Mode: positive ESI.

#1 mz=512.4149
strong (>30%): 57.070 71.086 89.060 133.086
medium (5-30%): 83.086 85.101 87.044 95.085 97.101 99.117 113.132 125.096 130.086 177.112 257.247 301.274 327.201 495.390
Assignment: The ion is C26H58NO8+. Likely class: Organooxygen compounds. (p = 1.00). Eluted at 7.0 min.
Assigned peaks: 495.390: C26H55O8+ loss of NH3; 327.201: C14H31O8+; 257.247: C16H33O2+; 177.112: C8H17O4+; 133.086: C6H13O3+; 125.096: C8H13O+; 113.132: C8H17+; 99.117: C7H15+; 97.101: C7H13+; 95.085: C7H11+; 89.060: C4H9O2+; 87.044: C4H7O2+; 85.101: C6H13+; 83.086: C6H11+; 71.086: C5H11+; 57.070: C4H9+

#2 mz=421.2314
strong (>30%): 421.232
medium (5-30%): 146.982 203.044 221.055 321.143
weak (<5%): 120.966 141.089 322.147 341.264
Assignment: The ion is C18H39NaO7P+. Likely class: Organic phosphoric acids and derivatives. (p = 1.00). Eluted at 6.8 min.
Assigned peaks: 421.232: C18H39NaO7P+ (precursor); 321.143: C12H27NaO6P+; 221.055: C6H15NaO5P+; 203.044: C6H13NaO4P+; 146.982: C2H5NaO4P+; 141.089: C6H14NaO2+

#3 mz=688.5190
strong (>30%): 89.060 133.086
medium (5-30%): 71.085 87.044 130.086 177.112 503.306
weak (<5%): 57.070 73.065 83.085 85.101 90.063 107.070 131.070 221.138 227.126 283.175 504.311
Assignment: Tentative composition C34H74NO12+. Likely class: Organooxygen compounds. (p = 0.89). Eluted at 7.1 min.
Assigned peaks: 503.306: C22H47O12+; 221.138: C10H21O5+; 177.112: C8H17O4+; 133.086: C6H13O3+; 89.060: C4H9O2+; 87.044: C4H7O2+; 71.085: C5H11+; 57.070: C4H9+

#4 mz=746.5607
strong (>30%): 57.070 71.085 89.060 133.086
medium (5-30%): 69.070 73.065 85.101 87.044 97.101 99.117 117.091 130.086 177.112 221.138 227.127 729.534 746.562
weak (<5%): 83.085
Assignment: C37H80NO13+; most likely C37H76O13 as [M+NH4]+. No structure assigned. Likely class: Organooxygen compounds. (p = 0.97). Eluted at 7.2 min.
Assigned peaks: 746.562: C37H80NO13+ (precursor); 729.534: C37H77O13+ loss of NH3; 227.127: C12H19O4+; 221.138: C10H21O5+; 177.112: C8H17O4+; 133.086: C6H13O3+; 117.091: C6H13O2+; 99.117: C7H15+; 97.101: C7H13+; 89.060: C4H9O2+; 87.044: C4H7O2+; 85.101: C6H13+; 83.085: C6H11+; 73.065: C4H9O+; 71.085: C5H11+; 69.070: C5H9+; 57.070: C4H9+
Possible structures for C37H76O13 [M+NH4]+ (probability): CCCCCCCCCCCCCOCCOCCOCCOCCOCCOCCOCCOCCOCCOCCOCCOCCO, p=0.30; CC(C)CCCCCCCCCCOCCOCCOCCOCCOCCOCCOCCOCCOCCOCCOCCOCCO, p=0.06; something else, p=0.64

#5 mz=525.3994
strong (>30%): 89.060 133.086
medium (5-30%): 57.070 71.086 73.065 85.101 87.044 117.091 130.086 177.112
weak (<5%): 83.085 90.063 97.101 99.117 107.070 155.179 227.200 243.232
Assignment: The ion is C27H57O9+. Likely class: Organooxygen compounds. (p = 0.99). Eluted at 6.9 min.
Assigned peaks: 177.112: C8H17O4+; 133.086: C6H13O3+; 117.091: C6H13O2+; 89.060: C4H9O2+; 87.044: C4H7O2+; 85.101: C6H13+; 73.065: C4H9O+; 71.086: C5H11+; 57.070: C4H9+

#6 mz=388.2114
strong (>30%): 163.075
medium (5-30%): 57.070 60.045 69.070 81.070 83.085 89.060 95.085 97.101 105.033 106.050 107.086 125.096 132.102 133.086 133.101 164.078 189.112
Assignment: Tentative composition C22H30NO5+. (p = 0.58). Eluted at 6.7 min.
Assigned peaks: 189.112: C9H17O4+; 163.075: C10H11O2+; 133.101: C10H13+; 132.102: C6H14NO2+; 125.096: C8H13O+; 107.086: C8H11+; 106.050: C3H8NO3+; 105.033: C7H5O+; 97.101: C7H13+; 95.085: C7H11+; 83.085: C6H11+; 81.070: C6H9+; 69.070: C5H9+; 60.045: C2H6NO+; 57.070: C4H9+

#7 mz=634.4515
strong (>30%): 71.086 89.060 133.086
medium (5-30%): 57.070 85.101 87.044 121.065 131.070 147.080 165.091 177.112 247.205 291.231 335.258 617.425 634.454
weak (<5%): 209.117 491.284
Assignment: [M+NH4]+, C33H60O10, CCCCCCCCCc1ccc(OCCOCCOCCOCCOCCOCCOCCOCCOCCO)cc1, Nonoxynol-9 [level 2]. Class: Benzenoids / Phenol ethers. Eluted at 7.0 min.
Assigned peaks: 634.454: C33H64NO10+ (precursor); 617.425: C33H61O10+ loss of NH3; 491.284: C24H43O10+; 335.258: C21H35O3+; 291.231: C19H31O2+; 247.205: C17H27O+; 209.117: C12H17O3+; 177.112: C8H17O4+; 165.091: C10H13O2+; 147.080: C10H11O+; 133.086: C6H13O3+; 131.070: C6H11O3+; 121.065: C8H9O+; 89.060: C4H9O2+; 87.044: C4H7O2+; 85.101: C6H13+; 71.086: C5H11+; 57.070: C4H9+

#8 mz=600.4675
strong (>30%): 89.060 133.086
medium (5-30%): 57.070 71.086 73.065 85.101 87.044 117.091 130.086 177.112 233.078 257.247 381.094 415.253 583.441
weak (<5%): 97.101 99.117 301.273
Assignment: The ion is C30H66NO10+. Likely class: Organooxygen compounds. (p = 1.00). Eluted at 7.2 min.
Assigned peaks: 583.441: C30H63O10+ loss of NH3; 415.253: C18H39O10+; 301.273: C18H37O3+; 257.247: C16H33O2+; 177.112: C8H17O4+; 133.086: C6H13O3+; 117.091: C6H13O2+; 99.117: C7H15+; 97.101: C7H13+; 89.060: C4H9O2+; 87.044: C4H7O2+; 85.101: C6H13+; 73.065: C4H9O+; 71.086: C5H11+; 57.070: C4H9+

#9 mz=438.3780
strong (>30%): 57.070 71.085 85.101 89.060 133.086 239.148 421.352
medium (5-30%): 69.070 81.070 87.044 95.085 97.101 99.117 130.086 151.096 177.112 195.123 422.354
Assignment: C23H52NO6+; most likely C23H48O6 as [M+NH4]+. No structure assigned. Likely class: Organooxygen compounds. (p = 0.98). Eluted at 7.2 min.
Assigned peaks: 421.352: C23H49O6+ loss of NH3; 239.148: C10H23O6+; 195.123: C8H19O5+; 151.096: C6H15O4+; 99.117: C7H15+; 97.101: C7H13+; 95.085: C7H11+; 87.044: C4H7O2+; 85.101: C6H13+; 81.070: C6H9+; 71.085: C5H11+; 69.070: C5H9+; 57.070: C4H9+
Possible structures for C23H48O6 [M+NH4]+ (probability): 2-[2-[2-[2-(2-tridecoxyethoxy)ethoxy]ethoxy]ethoxy]ethanol, CCCCCCCCCCCCCOCCOCCOCCOCCOCCO, p=0.30; something else, p=0.70

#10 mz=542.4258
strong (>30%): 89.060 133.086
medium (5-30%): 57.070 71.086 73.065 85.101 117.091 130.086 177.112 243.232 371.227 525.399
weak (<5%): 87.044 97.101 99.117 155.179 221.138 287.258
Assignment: The ion is C27H60NO9+. Likely class: Organooxygen compounds. (p = 1.00). Eluted at 6.9 min.
Assigned peaks: 525.399: C27H57O9+ loss of NH3; 371.227: C16H35O9+; 287.258: C17H35O3+; 243.232: C15H31O2+; 177.112: C8H17O4+; 133.086: C6H13O3+; 117.091: C6H13O2+; 99.117: C7H15+; 89.060: C4H9O2+; 87.044: C4H7O2+; 85.101: C6H13+; 73.065: C4H9O+; 71.086: C5H11+; 57.070: C4H9+

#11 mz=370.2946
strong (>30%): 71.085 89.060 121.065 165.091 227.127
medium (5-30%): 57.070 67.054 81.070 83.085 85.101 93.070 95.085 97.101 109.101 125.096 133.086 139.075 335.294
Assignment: C21H40NO4+; most likely C21H36O4 as [M+NH4]+. No structure assigned. Likely class: Phenol ethers. (p = 0.95). Eluted at 7.1 min.
Assigned peaks: 227.127: C12H19O4+; 165.091: C10H13O2+; 139.075: C8H11O2+; 125.096: C8H13O+; 121.065: C8H9O+; 109.101: C8H13+; 97.101: C7H13+; 95.085: C7H11+; 93.070: C7H9+; 85.101: C6H13+; 83.085: C6H11+; 81.070: C6H9+; 71.085: C5H11+; 67.054: C5H7+; 57.070: C4H9+
Possible structures for C21H36O4 [M+NH4]+ (probability): CCCCCCC(C)(C)c1ccc(OCCOCCOCCO)cc1, p=0.30; something else, p=0.70

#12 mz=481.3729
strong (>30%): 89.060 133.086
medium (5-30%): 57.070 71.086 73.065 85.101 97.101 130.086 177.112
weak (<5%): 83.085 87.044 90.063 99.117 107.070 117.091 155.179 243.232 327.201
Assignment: C25H53O8+; most likely C25H52O8 as [M+H]+. No structure assigned. Likely class: Organooxygen compounds. (p = 0.97). Eluted at 6.9 min.
Assigned peaks: 177.112: C8H17O4+; 133.086: C6H13O3+; 97.101: C7H13+; 89.060: C4H9O2+; 85.101: C6H13+; 73.065: C4H9O+; 71.086: C5H11+; 57.070: C4H9+
Possible structures for C25H52O8 [M+H]+ (probability): CCCCCCCCCCCOCCOCCOCCOCCOCCOCCOCCO, p=0.30; something else, p=0.70

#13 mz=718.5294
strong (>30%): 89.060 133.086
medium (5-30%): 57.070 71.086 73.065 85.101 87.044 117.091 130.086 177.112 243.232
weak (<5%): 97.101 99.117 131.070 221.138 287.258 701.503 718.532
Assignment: C35H76NO13+; most likely C35H72O13 as [M+NH4]+. No structure assigned. Likely class: Organooxygen compounds. (p = 0.99). Eluted at 6.8 min.
Assigned peaks: 718.532: C35H76NO13+ (precursor); 287.258: C17H35O3+; 243.232: C15H31O2+; 177.112: C8H17O4+; 133.086: C6H13O3+; 117.091: C6H13O2+; 97.101: C7H13+; 89.060: C4H9O2+; 87.044: C4H7O2+; 85.101: C6H13+; 73.065: C4H9O+; 71.086: C5H11+; 57.070: C4H9+
Possible structures for C35H72O13 [M+NH4]+ (probability): CCCCCCCCCCCOCCOCCOCCOCCOCCOCCOCCOCCOCCOCCOCCOCCO, p=0.48; something else, p=0.52

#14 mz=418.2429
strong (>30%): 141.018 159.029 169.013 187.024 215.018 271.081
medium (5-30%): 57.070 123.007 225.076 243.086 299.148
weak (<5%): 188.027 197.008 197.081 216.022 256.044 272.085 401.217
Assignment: C20H36NO8+; most likely C20H32O8 as [M+NH4]+. No structure assigned. Likely class: Carboxylic acids and derivatives. (p = 0.98). Eluted at 6.9 min.
Assigned peaks: 299.148: C15H23O6+; 243.086: C11H15O6+; 225.076: C11H13O5+; 215.018: C8H7O7+; 187.024: C7H7O6+; 169.013: C7H5O5+; 159.029: C6H7O5+; 141.018: C6H5O4+; 57.070: C4H9+

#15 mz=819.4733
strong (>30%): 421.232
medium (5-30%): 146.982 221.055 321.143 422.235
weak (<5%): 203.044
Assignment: The ion is C36H78NaO14P2+. Likely class: Organic phosphoric acids and derivatives. (p = 0.99). Eluted at 6.8 min.
Assigned peaks: 421.232: C18H39NaO7P+; 321.143: C12H27NaO6P+; 221.055: C6H15NaO5P+

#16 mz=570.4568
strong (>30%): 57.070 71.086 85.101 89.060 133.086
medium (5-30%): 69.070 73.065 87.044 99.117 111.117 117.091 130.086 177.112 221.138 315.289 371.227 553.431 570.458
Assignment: The ion is C29H64NO9+. Likely class: Organooxygen compounds. (p = 1.00). Eluted at 7.2 min.
Assigned peaks: 570.458: C29H64NO9+ (precursor); 553.431: C29H61O9+ loss of NH3; 371.227: C16H35O9+; 221.138: C10H21O5+; 177.112: C8H17O4+; 133.086: C6H13O3+; 117.091: C6H13O2+; 111.117: C8H15+; 99.117: C7H15+; 89.060: C4H9O2+; 87.044: C4H7O2+; 85.101: C6H13+; 73.065: C4H9O+; 71.086: C5H11+; 69.070: C5H9+; 57.070: C4H9+

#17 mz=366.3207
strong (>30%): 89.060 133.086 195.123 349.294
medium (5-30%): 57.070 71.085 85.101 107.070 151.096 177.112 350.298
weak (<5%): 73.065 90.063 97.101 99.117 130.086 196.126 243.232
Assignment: C19H44NO5+; most likely C19H40O5 as [M+NH4]+. No structure assigned. Likely class: Organooxygen compounds. (p = 1.00). Eluted at 6.9 min.
Assigned peaks: 349.294: C19H41O5+ loss of NH3; 195.123: C8H19O5+; 151.096: C6H15O4+; 107.070: C4H11O3+; 85.101: C6H13+; 71.085: C5H11+; 57.070: C4H9+
Possible structures for C19H40O5 [M+NH4]+ (probability): 2-[2-[2-(2-undecoxyethoxy)ethoxy]ethoxy]ethanol, CCCCCCCCCCCOCCOCCOCCOCCO, p=0.50; 2-[2-[2-[2-(9-methyldecoxy)ethoxy]ethoxy]ethoxy]ethanol, CC(C)CCCCCCCCOCCOCCOCCOCCO, p=0.04; something else, p=0.46

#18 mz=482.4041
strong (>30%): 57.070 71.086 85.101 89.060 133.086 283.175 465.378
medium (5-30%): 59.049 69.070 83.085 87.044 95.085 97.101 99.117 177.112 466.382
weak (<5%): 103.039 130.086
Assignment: C25H56NO7+; most likely C25H52O7 as [M+NH4]+. No structure assigned. Likely class: Organooxygen compounds. (p = 0.98). Eluted at 7.2 min.
Assigned peaks: 465.378: C25H53O7+ loss of NH3; 283.175: C12H27O7+; 103.039: C4H7O3+; 99.117: C7H15+; 97.101: C7H13+; 95.085: C7H11+; 87.044: C4H7O2+; 85.101: C6H13+; 83.085: C6H11+; 71.086: C5H11+; 69.070: C5H9+; 59.049: C3H7O+; 57.070: C4H9+
Possible structures for C25H52O7 [M+NH4]+ (probability): CCCCCCCCCCCCCOCCOCCOCCOCCOCCOCCO, p=0.30; CC(C)CCCCCCCCCCOCCOCCOCCOCCOCCOCCO, p=0.11; something else, p=0.59

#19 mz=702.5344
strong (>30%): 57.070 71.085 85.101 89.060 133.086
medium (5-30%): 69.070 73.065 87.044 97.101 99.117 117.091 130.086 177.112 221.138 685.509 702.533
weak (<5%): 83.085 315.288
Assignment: C35H76NO12+; most likely C35H72O12 as [M+NH4]+. No structure assigned. Likely class: Organooxygen compounds. (p = 0.95). Eluted at 7.2 min.
Assigned peaks: 702.533: C35H76NO12+ (precursor); 685.509: C35H73O12+ loss of NH3; 315.288: C19H39O3+; 221.138: C10H21O5+; 177.112: C8H17O4+; 133.086: C6H13O3+; 117.091: C6H13O2+; 99.117: C7H15+; 97.101: C7H13+; 89.060: C4H9O2+; 87.044: C4H7O2+; 85.101: C6H13+; 83.085: C6H11+; 73.065: C4H9O+; 71.085: C5H11+; 69.070: C5H9+; 57.070: C4H9+
Possible structures for C35H72O12 [M+NH4]+ (probability): CCCCCCCCCCCCCOCCOCCOCCOCCOCCOCCOCCOCCOCCOCCOCCO, p=0.30; CC(C)CCCCCCCCCCOCCOCCOCCOCCOCCOCCOCCOCCOCCOCCOCCO, p=0.08; something else, p=0.62

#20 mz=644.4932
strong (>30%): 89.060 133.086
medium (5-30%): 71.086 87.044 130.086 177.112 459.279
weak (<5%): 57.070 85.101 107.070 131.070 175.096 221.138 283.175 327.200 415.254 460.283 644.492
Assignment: The ion is C32H70NO11+. Likely class: Organooxygen compounds. (p = 0.96). Eluted at 7.1 min.
Assigned peaks: 644.492: C32H70NO11+ (precursor); 459.279: C20H43O11+; 177.112: C8H17O4+; 133.086: C6H13O3+; 89.060: C4H9O2+; 87.044: C4H7O2+; 71.086: C5H11+; 57.070: C4H9+

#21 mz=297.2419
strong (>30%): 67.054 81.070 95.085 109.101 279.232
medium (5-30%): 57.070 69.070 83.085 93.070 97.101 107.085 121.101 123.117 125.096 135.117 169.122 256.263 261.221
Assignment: The ion is C18H33O3+. (p = 1.00). Eluted at 7.0 min.
Assigned peaks: 279.232: C18H31O2+ loss of H2O; 261.221: C18H29O+ loss of 2 H2O; 169.122: C10H17O2+; 135.117: C10H15+; 125.096: C8H13O+; 123.117: C9H15+; 121.101: C9H13+; 109.101: C8H13+; 107.085: C8H11+; 97.101: C7H13+; 95.085: C7H11+; 93.070: C7H9+; 83.085: C6H11+; 81.070: C6H9+; 69.070: C5H9+; 67.054: C5H7+; 57.070: C4H9+

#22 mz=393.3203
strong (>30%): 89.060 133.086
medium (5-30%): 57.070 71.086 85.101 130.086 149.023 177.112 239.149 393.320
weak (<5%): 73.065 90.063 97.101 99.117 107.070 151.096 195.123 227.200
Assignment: The ion is C21H45O6+. Likely class: Organooxygen compounds. (p = 1.00). Eluted at 6.9 min.
Assigned peaks: 393.320: C21H45O6+ (precursor); 239.149: C10H23O6+; 85.101: C6H13+; 71.086: C5H11+; 57.070: C4H9+

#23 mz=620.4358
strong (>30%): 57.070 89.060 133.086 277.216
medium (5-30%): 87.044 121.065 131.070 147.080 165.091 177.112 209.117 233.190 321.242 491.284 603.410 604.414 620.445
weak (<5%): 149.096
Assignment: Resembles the [M+NH4]+ spectrum of Nonoxynol-9 (CCCCCCCCCc1ccc(OCCOCCOCCOCCOCCOCCOCCOCCOCCO)cc1, m/z 634.4525); the precursor differs by -CH2. Likely C32H58O10, observed as [M+NH4]+. Reads as one CH2 fewer (demethylated form or lower homolog). The link is tentative. Eluted at 6.7 min.
Assigned peaks: 603.410: C32H59O10+ loss of NH3; 491.284: C24H43O10+; 321.242: C20H33O3+; 277.216: C18H29O2+; 233.190: C16H25O+; 209.117: C12H17O3+; 177.112: C8H17O4+; 165.091: C10H13O2+; 149.096: C10H13O+; 147.080: C10H11O+; 133.086: C6H13O3+; 131.070: C6H11O3+; 121.065: C8H9O+; 89.060: C4H9O2+; 87.044: C4H7O2+; 57.070: C4H9+

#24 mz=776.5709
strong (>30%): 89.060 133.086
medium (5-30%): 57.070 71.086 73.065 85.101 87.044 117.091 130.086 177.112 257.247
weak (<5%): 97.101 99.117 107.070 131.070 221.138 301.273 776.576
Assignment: C38H82NO14+; most likely C38H78O14 as [M+NH4]+. No structure assigned. Likely class: Organooxygen compounds. (p = 0.93). Eluted at 7.2 min.
Assigned peaks: 776.576: C38H82NO14+ (precursor); 301.273: C18H37O3+; 257.247: C16H33O2+; 177.112: C8H17O4+; 133.086: C6H13O3+; 117.091: C6H13O2+; 97.101: C7H13+; 89.060: C4H9O2+; 87.044: C4H7O2+; 85.101: C6H13+; 73.065: C4H9O+; 71.086: C5H11+; 57.070: C4H9+
Possible structures for C38H78O14 [M+NH4]+ (probability): CCCCCCCCCCCCOCCOCCOCCOCCOCCOCCOCCOCCOCCOCCOCCOCCOCCO, p=0.47; something else, p=0.53

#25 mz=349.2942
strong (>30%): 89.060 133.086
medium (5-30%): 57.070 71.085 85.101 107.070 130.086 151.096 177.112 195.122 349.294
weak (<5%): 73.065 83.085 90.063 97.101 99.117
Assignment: C19H41O5+; most likely C19H40O5 as [M+H]+. No structure assigned. Likely class: Organooxygen compounds. (p = 0.97). Eluted at 6.9 min.
Assigned peaks: 349.294: C19H41O5+ (precursor); 195.122: C8H19O5+; 151.096: C6H15O4+; 107.070: C4H11O3+; 85.101: C6H13+; 71.085: C5H11+; 57.070: C4H9+
Possible structures for C19H40O5 [M+H]+ (probability): 2-[2-[2-(2-undecoxyethoxy)ethoxy]ethoxy]ethanol, CCCCCCCCCCCOCCOCCOCCOCCO, p=0.30; 2-[2-[2-[2-(3-methyldecoxy)ethoxy]ethoxy]ethoxy]ethanol, CCCCCCCC(C)CCOCCOCCOCCOCCO, p=0.06; 2-[2-[2-[2-(2-methyldecoxy)ethoxy]ethoxy]ethoxy]ethanol, CCCCCCCCC(C)COCCOCCOCCOCCO, p=0.05; 2-[2-[2-[2-(9-methyldecoxy)ethoxy]ethoxy]ethoxy]ethanol, CC(C)CCCCCCCCOCCOCCOCCOCCO, p=0.04; 2-[2-[2-[2-(4-methyldecoxy)ethoxy]ethoxy]ethoxy]ethanol, CCCCCCC(C)CCCOCCOCCOCCOCCO, p=0.03; something else, p=0.52

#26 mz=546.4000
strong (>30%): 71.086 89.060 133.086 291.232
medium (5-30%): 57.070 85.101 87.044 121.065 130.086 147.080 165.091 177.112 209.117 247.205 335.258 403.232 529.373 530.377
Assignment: The ion is C29H56NO8+. Likely class: Benzene and substituted derivatives. (p = 1.00). Eluted at 7.1 min.
Assigned peaks: 529.373: C29H53O8+ loss of NH3; 403.232: C20H35O8+; 291.232: C19H31O2+; 247.205: C17H27O+; 209.117: C12H17O3+; 165.091: C10H13O2+; 147.080: C10H11O+; 121.065: C8H9O+; 87.044: C4H7O2+; 85.101: C6H13+; 71.086: C5H11+; 57.070: C4H9+

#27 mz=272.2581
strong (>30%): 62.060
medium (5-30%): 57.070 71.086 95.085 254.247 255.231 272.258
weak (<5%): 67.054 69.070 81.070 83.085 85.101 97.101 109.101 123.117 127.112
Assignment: NAE 14:0, C16H33NO2, [M+H]+; N-acylethanolamine by its class-specific fragments. The spectrum gives chain length, not branching or attachment site. Eluted at 6.7 min.
Assigned peaks: 272.258: C16H34NO2+ (precursor); 255.231: C16H31O2+ loss of NH3; 254.247: C16H32NO+ loss of H2O; 109.101: C8H13+; 95.085: C7H11+; 85.101: C6H13+; 81.070: C6H9+; 71.086: C5H11+; 69.070: C5H9+; 62.060: C2H8NO+; 57.070: C4H9+

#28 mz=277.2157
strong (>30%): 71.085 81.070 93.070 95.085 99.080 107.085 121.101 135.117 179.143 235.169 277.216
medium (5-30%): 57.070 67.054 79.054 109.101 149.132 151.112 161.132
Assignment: The ion is C18H29O2+. Possibly formed in the source. (p = 1.00). Eluted at 6.7 min.
Assigned peaks: 277.216: C18H29O2+ (precursor); 235.169: C15H23O2+ loss of C3H6; 179.143: C12H19O+ loss of C6H10O; 161.132: C12H17+; 151.112: C10H15O+; 149.132: C11H17+; 135.117: C10H15+; 121.101: C9H13+; 109.101: C8H13+; 107.085: C8H11+; 99.080: C6H11O+; 95.085: C7H11+; 93.070: C7H9+; 81.070: C6H9+; 79.054: C6H7+; 71.085: C5H11+; 67.054: C5H7+; 57.070: C4H9+

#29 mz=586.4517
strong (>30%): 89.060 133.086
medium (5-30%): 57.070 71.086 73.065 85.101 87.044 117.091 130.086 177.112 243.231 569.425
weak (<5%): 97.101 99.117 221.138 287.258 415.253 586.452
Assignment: The ion is C29H64NO10+. Likely class: Organooxygen compounds. (p = 1.00). Eluted at 6.9 min.
Assigned peaks: 586.452: C29H64NO10+ (precursor); 569.425: C29H61O10+ loss of NH3; 415.253: C18H39O10+; 287.258: C17H35O3+; 243.231: C15H31O2+; 221.138: C10H21O5+; 177.112: C8H17O4+; 133.086: C6H13O3+; 117.091: C6H13O2+; 89.060: C4H9O2+; 87.044: C4H7O2+; 85.101: C6H13+; 73.065: C4H9O+; 71.086: C5H11+; 57.070: C4H9+

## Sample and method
Source given for the study: built environment
Instrument: Q Exactive
Preparation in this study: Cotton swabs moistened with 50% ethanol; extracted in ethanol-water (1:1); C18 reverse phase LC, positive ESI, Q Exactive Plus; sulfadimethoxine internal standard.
This injection: surface location: floor_lab; material: cloth surface swab; extract: 50% ethanol; method: C18 positive ESI Q Exactive Plus; setting: research building
Project: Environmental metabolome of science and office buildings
